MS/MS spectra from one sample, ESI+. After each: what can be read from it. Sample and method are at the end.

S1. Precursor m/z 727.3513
89.058 ... 10
117.071 ... 9 <C6H10FO+>
177.120 ... 13
229.164 ... 9
297.247 ... 12
301.196 ... 7
311.227 ... 7
385.177 ... 100
387.168 ... 8
485.096 ... 9
487.067 ... 8
509.232 ... 14
723.464 ... 8
724.575 ... 12
725.048 ... 7
725.376 ... 8
725.426 ... 14
727.348 ... 60 <C37H44FN10O5+ (precursor)>
ID: Formula only (level 4): C37H43FN10O5, [M+H]+. Eluted at 364 s.

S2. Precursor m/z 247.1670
124.087 ... 100 <C6H10N3+ (C6H9N3 lost)>
125.087 ... 9
148.087 ... 5 <C8H10N3+ (C4H9N3 lost)>
165.118 ... 11
205.117 ... 5
247.166 ... 25 <C12H19N6+ (precursor)>
ID: The ion is C12H19N6+. Eluted at 561 s.

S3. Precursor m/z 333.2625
81.069 ... 14 <C6H9+>
95.087 ... 8
113.096 ... 17 <C7H13O+>
121.101 ... 5 <C9H13+>
123.118 ... 8
133.102 ... 6
135.117 ... 8 <C10H15+ (C8H22O5 lost)>
153.129 ... 6
169.125 ... 13
187.133 ... 19 <C10H19O3+ (C8H18O2 lost)>
201.146 ... 10
203.127 ... 16 <C10H19O4+ (C8H18O lost)>
243.209 ... 5 <C18H27+ (H10O5 lost)>
261.219 ... 9 <C18H29O+ (H8O4 lost)>
279.233 ... 100 <C18H31O2+ (3 H2O lost)>
280.237 ... 6
297.244 ... 13
298.249 ... 8
ID: C18H37O5+; most likely C18H36O5 as [M+H]+. No structure assigned. Class: Fatty Acyls. Eluted at 290 s.
Structure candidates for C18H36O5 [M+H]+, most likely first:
10,11,12-trihydroxyoctadecanoic acid, CCCCCCC(O)C(O)C(O)CCCCCCCCC(=O)O, p=9%
9,11,12-trihydroxyoctadecanoic acid, CCCCCCC(O)C(O)CC(O)CCCCCCCC(=O)O, p=4%
9,10,12-trihydroxyoctadecanoic acid, CCCCCCC(O)CC(O)C(O)CCCCCCCC(=O)O, p=4%
Isophloionolic acid, O=C(O)CCCCCCCC(O)C(O)CCCCCCCCO, p=3%
not listed, p=80%

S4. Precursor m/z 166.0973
83.062 ... 7
84.920 ... 5
85.039 ... 7 <C3H5N2O+ (C5H7N lost)>
124.086 ... 95 <C6H10N3+ (C2H2O lost)>
125.084 ... 17
149.070 ... 9 <C8H9N2O+ (NH3 lost)>
154.989 ... 10
166.098 ... 100 <C8H12N3O+ (precursor)>
ID: C8H12N3O+; most likely C8H11N3O as [M+H]+. No structure assigned. Class: Organonitrogen compounds. Eluted at 423 s.
Structure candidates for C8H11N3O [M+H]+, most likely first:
N-(2,5-dimethylpyrimidin-4-yl)acetamide, CC(=O)Nc1nc(C)ncc1C (in silico), p=8%
N-(2,6-dimethylpyrimidin-4-yl)acetamide, CC(=O)Nc1cc(C)nc(C)n1 (in silico), p=6%
N-(4,6-dimethylpyrimidin-2-yl)acetamide, CC(=O)Nc1nc(C)cc(C)n1, p=6%
not listed, p=80%

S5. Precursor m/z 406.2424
93.069 ... 8 <C7H9+>
107.085 ... 11 <C8H11+>
121.100 ... 5 <C9H13+>
147.117 ... 3
149.133 ... 100 <C11H17+>
150.137 ... 3
189.163 ... 3
209.154 ... 6 <C13H21O2+ (C6H15NO6 lost)>
269.179 ... 16
327.215 ... 5 <C18H31O5+ (CH5NO3 lost)>
329.132 ... 3
329.198 ... 49
330.198 ... 10
ID: C19H36NO8+; most likely C19H32O8 as [M+NH4]+. No structure assigned. Class: Carboxylic acids and derivatives. Eluted at 317 s.

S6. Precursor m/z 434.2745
81.069 ... 12 <C6H9+>
93.068 ... 13
95.083 ... 12
107.086 ... 10 <C8H11+>
109.103 ... 32
121.102 ... 44 <C9H13+>
135.118 ... 49
147.116 ... 13 <C11H15+>
177.163 ... 87 <C13H21+>
217.201 ... 15
235.204 ... 11 <C16H27O+ (C5H13NO7 lost)>
237.184 ... 37 <C15H25O2+ (C6H15NO6 lost)>
297.207 ... 91 <C17H29O4+ (C4H11NO4 lost)>
298.211 ... 16
357.225 ... 100 <C19H33O6+ (C2H7NO2 lost)>
358.226 ... 20
359.233 ... 13
377.227 ... 18
ID: C21H40NO8+; most likely C21H36O8 as [M+NH4]+. No structure assigned. Class: Carboxylic acids and derivatives. Eluted at 344 s.
Structure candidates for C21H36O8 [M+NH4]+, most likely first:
[7-acetyloxy-4,4-bis(3-acetyloxypropyl)heptyl] acetate, CC(=O)OCCCC(CCCOC(C)=O)(CCCOC(C)=O)CCCOC(C)=O, p=7%
[(2S,3S,4R)-2,3,4-triacetyloxytridecyl] acetate, CCCCCCCCCC(OC(C)=O)C(OC(C)=O)C(COC(C)=O)OC(C)=O, p=5%
not listed, p=88%

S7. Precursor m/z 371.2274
89.060 ... 87 <C4H9O2+>
133.086 ... 96 <C6H13O3+>
134.086 ... 3
177.112 ... 50 <C8H17O4+ (C8H18O5 lost)>
221.138 ... 13 <C10H21O5+ (C6H14O4 lost)>
239.146 ... 3
265.164 ... 4
283.172 ... 12
327.196 ... 11
371.227 ... 100 <C16H35O9+ (precursor)>
ID: The ion is C16H35O9+. Eluted at 160 s.

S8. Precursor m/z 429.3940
81.067 ... 4
109.101 ... 100 <C8H13+>
110.105 ... 11
127.112 ... 22 <C8H15O+>
393.370 ... 21 <C26H49O2+ (2 H2O lost)>
411.384 ... 4 <C26H51O3+ (H2O lost)>
ID: C26H53O4+; most likely C26H52O4 as [M+H]+. No structure assigned. Class: Fatty Acyls. Eluted at 501 s.

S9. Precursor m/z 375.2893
95.087 ... 8
121.102 ... 12
135.114 ... 26
138.141 ... 7
147.116 ... 32 <C11H15+>
149.134 ... 12
161.135 ... 29
162.134 ... 8
189.161 ... 19
201.164 ... 12 <C15H21+ (C9H18O3 lost)>
216.785 ... 8
229.161 ... 16
275.206 ... 9
299.226 ... 10
339.266 ... 20 <C24H35O+ (2 H2O lost)>
357.279 ... 100 <C24H37O2+ (H2O lost)>
358.280 ... 26
373.270 ... 12
ID: The ion is C24H39O3+. Class: Steroids and steroid derivatives. Eluted at 386 s.

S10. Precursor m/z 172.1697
83.085 ... 8 <C6H11+ (C4H11NO lost)>
84.081 ... 24 <C5H10N+ (C5H12O lost)>
130.059 ... 16
150.013 ... 7
172.171 ... 100 <C10H22NO+ (precursor)>
ID: C10H22NO+; most likely C10H21NO as [M+H]+. No structure assigned. Eluted at 352 s.
Structure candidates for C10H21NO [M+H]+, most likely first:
5-hydroxy-2-n-pentyl-piperidine, CCCCCC1CCC(O)CN1, p=5%
6-pyrrolidin-1-ylhexan-1-ol, OCCCCCCN1CCCC1 (in silico), p=4%
1-[(2R)-piperidin-2-yl]pentan-2-ol, CCCC(O)CC1CCCCN1, p=4%
not listed, p=87%

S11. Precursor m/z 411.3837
81.071 ... 3
109.101 ... 100 <C8H13+>
110.104 ... 11
121.102 ... 3
127.112 ... 29 <C8H15O+>
128.120 ... 7
153.051 ... 3
359.330 ... 4 <C25H43O+ (CH8O2 lost)>
393.373 ... 8 <C26H49O2+ (H2O lost)>
411.384 ... 7 <C26H51O3+ (precursor)>
ID: The ion is C26H51O3+. Eluted at 501 s.

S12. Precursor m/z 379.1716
79.051 ... 14
93.069 ... 24 <C7H9+>
121.101 ... 100 <C9H13+>
133.065 ... 6 <C9H9O+>
159.118 ... 8
177.126 ... 22
178.128 ... 6
179.109 ... 5
181.139 ... 5
195.140 ... 5
237.151 ... 33
241.146 ... 16
259.129 ... 6 <C14H20NaO3+ (C4H8O4 lost)>
301.164 ... 52 <C15H25O6+ (C3H3NaO lost)>
302.172 ... 9
319.153 ... 38
343.131 ... 5
379.173 ... 93 <C18H28NaO7+ (precursor)>
ID: C18H28NaO7+; most likely C18H28O7 as [M+Na]+. No structure assigned. Class: Carboxylic acids and derivatives. Eluted at 281 s.

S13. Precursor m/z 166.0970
83.061 ... 8 <C4H7N2+ (C4H5NO lost)>
84.044 ... 12 <C4H6NO+ (C4H6N2 lost)>
109.041 ... 4
121.075 ... 4 <C7H9N2+ (CH3NO lost)>
123.091 ... 4 <C7H11N2+ (HNCO lost)>
124.087 ... 55 <C6H10N3+ (C2H2O lost)>
125.083 ... 3
148.085 ... 4
152.955 ... 5
166.098 ... 100 <C8H12N3O+ (precursor)>
ID: C8H12N3O+; most likely C8H11N3O as [M+H]+. No structure assigned. Class: Organonitrogen compounds. Eluted at 511 s.
Structure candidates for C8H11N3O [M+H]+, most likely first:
N-(4,6-dimethylpyrimidin-2-yl)acetamide, CC(=O)Nc1nc(C)cc(C)n1, p=5%
N-(2,5-dimethylpyrimidin-4-yl)acetamide, CC(=O)Nc1nc(C)ncc1C (in silico), p=5%
not listed, p=90%

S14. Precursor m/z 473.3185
173.037 ... 3
249.068 ... 33 <C13H14O3P+>
250.069 ... 6
305.131 ... 41 <C17H22O3P+ (C12H24 lost)>
306.131 ... 5
361.194 ... 80 <C21H30O3P+ (C8H16 lost)>
362.132 ... 3
362.198 ... 19
417.255 ... 60 <C25H38O3P+ (C4H8 lost)>
418.258 ... 18
419.265 ... 3
471.324 ... 4
473.319 ... 100 <C29H46O3P+ (precursor)>
ID: C29H46O3P+; most likely C29H45O3P as [M+H]+. No structure assigned. Class: Benzene and substituted derivatives. Eluted at 500 s.
Structure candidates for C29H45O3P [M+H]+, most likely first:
CC(C)(C)c1ccc(OP(C)(=O)Oc2ccc(C(C)(C)C)cc2C(C)(C)C)c(C(C)(C)C)c1, p=25%
bis(2,4-ditert-butylphenyl) methyl phosphite, COP(Oc1ccc(C(C)(C)C)cc1C(C)(C)C)Oc1ccc(C(C)(C)C)cc1C(C)(C)C, p=14%
Cc1cc(C(C)(C)C)c(OP(O)Oc2ccc(C(C)(C)C)cc2C(C)(C)C)c(C(C)(C)C)c1, p=11%
not listed, p=50%

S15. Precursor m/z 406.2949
93.069 ... 13 <C7H9+>
133.101 ... 12 <C10H13+>
147.117 ... 8 <C11H15+>
149.132 ... 79 <C11H17+>
150.135 ... 17
163.004 ... 8
209.150 ... 15
225.162 ... 7
269.177 ... 26
289.179 ... 12 <C18H25O3+ (C6H15NO lost)>
325.250 ... 14 <C23H33O+ (CH7NO3 lost)>
326.250 ... 9
329.189 ... 25
353.237 ... 10
371.259 ... 100 <C24H35O3+ (H2O + NH3 lost)>
372.266 ... 22
389.272 ... 35
390.285 ... 10
ID: C24H40NO4+; most likely C24H36O4 as [M+NH4]+. No structure assigned. Class: Steroids and steroid derivatives. Eluted at 313 s.
Structure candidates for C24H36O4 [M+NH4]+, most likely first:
3,12-Diketocholanic acid, CC(CCC(=O)O)C1CCC2C3CCC4CC(=O)CCC4(C)C3CC(=O)C12C, p=30%
3,7-Diketocholanic acid, CC(CCC(=O)O)C1CCC2C3C(=O)CC4CC(=O)CCC4(C)C3CCC12C, p=4%
not listed, p=66%

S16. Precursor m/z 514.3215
89.061 ... 36
102.068 ... 14
107.067 ... 9
133.086 ... 47 <C6H13O3+>
146.094 ... 7
177.113 ... 36 <C8H17O4+>
215.129 ... 100 <C14H17NO+•>
216.130 ... 7
221.137 ... 14 <C10H21O5+>
232.131 ... 10 <C14H18NO2+>
233.071 ... 8
241.143 ... 8 <C13H21O4+>
303.178 ... 11
479.286 ... 29 <C23H43O10+ (H2O + NH3 lost)>
480.290 ... 7
496.596 ... 8
498.300 ... 10
514.320 ... 29 <C23H48NO11+ (precursor)>
ID: The ion is C23H48NO11+. Eluted at 234 s.

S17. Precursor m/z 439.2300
79.056 ... 2
81.066 ... 2
109.104 ... 1
121.100 ... 3
135.117 ... 3 <C10H15+>
177.163 ... 5 <C13H21+>
178.167 ... 2
199.169 ... 4 <C12H23O2+>
259.167 ... 2 <C15H24NaO2+ (C6H12O6 lost)>
317.207 ... 3 <C18H30NaO3+ (C3H6O5 lost)>
319.187 ... 9 <C17H28NaO4+ (C4H8O4 lost)>
320.193 ... 2
377.234 ... 3
379.210 ... 17
380.209 ... 3
437.184 ... 2
437.252 ... 16
439.231 ... 100 <C21H36NaO8+ (precursor)>
ID: C21H36NaO8+; most likely C21H36O8 as [M+Na]+. No structure assigned. Class: Carboxylic acids and derivatives. Eluted at 344 s.

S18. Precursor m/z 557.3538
87.044 ... 6 <C4H7O2+>
89.057 ... 5
90.061 ... 7
99.078 ... 5
102.066 ... 11
117.095 ... 6
124.083 ... 6
131.080 ... 8
133.089 ... 10
143.106 ... 100 <C8H15O2+>
146.092 ... 7
161.110 ... 7
177.112 ... 12 <C8H17O4+>
213.150 ... 12
275.177 ... 6
485.981 ... 6
494.304 ... 6
519.799 ... 6
ID: The ion is C26H53O12+. Eluted at 266 s.

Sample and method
Organism or sample type: Homo sapiens
Mass spectrometer: maXis impact HD
Preparation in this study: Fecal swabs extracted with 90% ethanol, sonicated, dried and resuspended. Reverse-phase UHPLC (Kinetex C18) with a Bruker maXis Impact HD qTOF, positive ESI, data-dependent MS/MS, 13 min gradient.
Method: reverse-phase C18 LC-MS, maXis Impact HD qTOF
Material: stool (fecal swab)
Extract: 90% ethanol-water
Study: American Gut Phase 1 - Metabolomics
